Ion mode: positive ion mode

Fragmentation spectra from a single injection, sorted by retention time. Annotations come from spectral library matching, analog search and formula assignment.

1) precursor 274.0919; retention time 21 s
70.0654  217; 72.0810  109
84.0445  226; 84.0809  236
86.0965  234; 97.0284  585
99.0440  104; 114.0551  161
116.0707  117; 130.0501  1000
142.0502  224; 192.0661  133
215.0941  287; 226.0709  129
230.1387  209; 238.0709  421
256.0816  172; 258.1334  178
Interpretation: Composition C11H16NO7+; not identified further.
Ranked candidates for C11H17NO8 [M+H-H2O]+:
N-Fructosyl pyroglutamate, O=C(O)C1CCC(=O)N1CC1(O)OC(CO)C(O)C1O (0.12)
O=C(O)C1CCC(=O)N1CC1(O)OCC(O)C(O)C1O (0.07)
O=C(CN1C(=O)CCC1C(=O)O)C(O)C(O)C(O)CO (0.04)
something else (0.77)
Peak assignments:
256.0816 C11H14NO6+ loss of H2O
238.0709 C11H12NO5+ loss of 2 H2O
226.0709 C10H12NO5+ loss of CH4O2
192.0661 C10H10NO3+ loss of CH6O4
142.0502 C6H8NO3+
130.0501 C5H8NO3+
116.0707 C5H10NO2+
114.0551 C5H8NO2+
99.0440 C5H7O2+
97.0284 C5H5O2+
86.0965 C5H12N+
84.0809 C5H10N+
84.0445 C4H6NO+
72.0810 C4H10N+
70.0654 C4H8N+

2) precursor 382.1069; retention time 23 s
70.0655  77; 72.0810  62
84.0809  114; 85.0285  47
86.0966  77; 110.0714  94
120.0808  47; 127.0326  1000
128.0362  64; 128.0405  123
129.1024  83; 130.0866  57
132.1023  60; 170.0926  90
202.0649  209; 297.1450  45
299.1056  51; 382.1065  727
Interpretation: Level 4: C16H19N3O6S | [M+H]+.
Peak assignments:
382.1065 C16H20N3O6S+ (precursor)
299.1056 C13H19N2O4S+ loss of C3HNO2
170.0926 C7H12N3O2+
132.1023 C6H14NO2+
130.0866 C6H12NO2+
129.1024 C6H13N2O+
127.0326 C5H7N2S+
120.0808 C8H10N+
110.0714 C5H8N3+
86.0966 C5H12N+
85.0285 C4H5O2+
84.0809 C5H10N+
72.0810 C4H10N+
70.0655 C4H8N+

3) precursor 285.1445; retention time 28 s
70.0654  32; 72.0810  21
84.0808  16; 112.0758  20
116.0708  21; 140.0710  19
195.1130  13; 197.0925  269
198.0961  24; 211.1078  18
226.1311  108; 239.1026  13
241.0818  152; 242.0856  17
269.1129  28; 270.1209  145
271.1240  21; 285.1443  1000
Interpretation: Tentative: Palythene (C13H20N2O5, [M+H]+), CC=CNC1=C(OC)C(=NCC(=O)O)CC(O)(CO)C1, or a close isomer. Ambiguous: CCC=NC1=C(OC)C(=NCC(=O)O)CC(O)(CO)C1 fits too. (Organic acids and derivatives / Carboxylic acids and derivatives).
Peak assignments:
285.1443 C13H21N2O5+ (precursor)
270.1209 C12H18N2O5+•
241.0818 C10H13N2O5+ loss of C3H8
239.1026 C11H15N2O4+ loss of C2H6O
226.1311 C11H18N2O3+•
197.0925 C9H13N2O3+ loss of C4H8O2
195.1130 C10H15N2O2+ loss of C3H6O3
